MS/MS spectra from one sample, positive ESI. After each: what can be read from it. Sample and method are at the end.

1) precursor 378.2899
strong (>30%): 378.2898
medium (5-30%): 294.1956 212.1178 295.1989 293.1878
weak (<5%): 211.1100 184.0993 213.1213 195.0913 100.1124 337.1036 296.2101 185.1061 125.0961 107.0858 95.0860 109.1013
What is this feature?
Level 4: C25H36N3+. Retention 5.1 min.
Peak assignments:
378.2898 C25H36N3+ precursor
294.1956 C19H24N3+
293.1878 C19H23N3+•
212.1178 C13H14N3+
211.1100 C13H13N3+•
195.0913 C13H11N2+
184.0993 C12H12N2+•
100.1124 C6H14N+

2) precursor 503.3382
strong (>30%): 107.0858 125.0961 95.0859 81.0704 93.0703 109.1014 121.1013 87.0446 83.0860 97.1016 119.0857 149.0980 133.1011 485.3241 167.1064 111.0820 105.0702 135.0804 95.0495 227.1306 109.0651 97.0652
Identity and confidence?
Formula only (level 4): ion C30H47O6+; adduct uncertain. Retention 5.2 min.
Peak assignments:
167.1064 C10H15O2+
119.0857 C9H11+
109.1014 C8H13+
109.0651 C7H9O+
107.0858 C8H11+
105.0702 C8H9+
97.1016 C7H13+
97.0652 C6H9O+
95.0859 C7H11+
95.0495 C6H7O+
93.0703 C7H9+
87.0446 C4H7O2+
83.0860 C6H11+
81.0704 C6H9+

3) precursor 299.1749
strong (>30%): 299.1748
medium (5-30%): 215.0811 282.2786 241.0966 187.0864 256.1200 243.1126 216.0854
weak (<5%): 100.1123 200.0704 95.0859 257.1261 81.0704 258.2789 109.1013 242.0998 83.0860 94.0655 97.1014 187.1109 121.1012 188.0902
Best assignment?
Putatively 6PPD-quinone (C18H22N2O2, [M+H]+): CC(C)CC(C)NC1=CC(=O)C(Nc2ccccc2)=CC1=O. Retention 5.2 min.
Peak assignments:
299.1748 C18H23N2O2+ precursor
256.1200 C15H16N2O2+•
243.1126 C14H15N2O2+ (*C(C)NC1=CC(=O)C(Nc2ccccc2)=CC1=O)
241.0966 C14H13N2O2+ (*C(C)NC1=CC(=O)C(Nc2ccccc2)=CC1=O)
215.0811 C12H11N2O2+
200.0704 C12H10NO2+
187.1109 C13H15O+
187.0864 C11H11N2O+
109.1013 C8H13+
100.1123 C6H14N+
97.1014 C7H13+
95.0859 C7H11+
94.0655 C6H8N+
83.0860 C6H11+
81.0704 C6H9+

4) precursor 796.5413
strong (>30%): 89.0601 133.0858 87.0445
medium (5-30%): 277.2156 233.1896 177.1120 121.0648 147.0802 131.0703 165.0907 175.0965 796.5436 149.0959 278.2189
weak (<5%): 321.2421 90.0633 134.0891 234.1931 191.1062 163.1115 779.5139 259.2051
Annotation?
Likely formula C40H74O14 ([M+NH4]+, ion C40H78NO14+). Class: Benzene and substituted derivatives. Retention 5.2 min.
Peak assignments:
796.5436 C40H78NO14+ precursor
321.2421 C20H33O3+
277.2156 C18H29O2+
233.1896 C16H25O+
177.1120 C8H17O4+
175.0965 C8H15O4+
165.0907 C10H13O2+
147.0802 C10H11O+
131.0703 C6H11O3+
121.0648 C8H9O+
89.0601 C4H9O2+
87.0445 C4H7O2+
Candidates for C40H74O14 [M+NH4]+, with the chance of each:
48% Triton X-100.13, CC(C)(C)CC(C)(C)c1ccc(OCCOCCOCCOCCOCCOCCOCCOCCOCCOCCOCCOCCOCCO)cc1
15% CCCCCCCCc1ccc(OCCOCCOCCOCCOCCOCCOCCOCCOCCOCCOCCOCCOCCO)cc1
37% not listed

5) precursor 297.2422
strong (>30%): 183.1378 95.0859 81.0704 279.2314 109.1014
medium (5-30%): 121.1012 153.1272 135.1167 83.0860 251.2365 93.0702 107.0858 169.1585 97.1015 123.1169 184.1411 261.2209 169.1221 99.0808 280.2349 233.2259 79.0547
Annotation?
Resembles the [M+H]+ spectrum of 8-hydroxy-8-(3-octyloxiran-2-yl)octanoic acid (CCCCCCCCC1OC1C(O)CCCCCCC(=O)O, m/z 315.2530); the precursor differs by -H2O. Ion formula C18H33O3+. The link is tentative. Retention 5.4 min.
Peak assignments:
279.2314 C18H31O2+
261.2209 C18H29O+
251.2365 C17H31O+
233.2259 C17H29+
169.1585 C11H21O+
135.1167 C10H15+
123.1169 C9H15+
109.1014 C8H13+
107.0858 C8H11+
97.1015 C7H13+
95.0859 C7H11+
93.0702 C7H9+
83.0860 C6H11+
81.0704 C6H9+
79.0547 C6H7+

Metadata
Listed for the study as a whole: Homo sapiens, environmental samples
Mass spectrometer: Orbitrap (Q-Exactive)
Preparation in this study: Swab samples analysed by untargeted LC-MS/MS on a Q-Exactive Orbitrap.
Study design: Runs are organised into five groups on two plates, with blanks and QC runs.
This injection: material: swab
Repository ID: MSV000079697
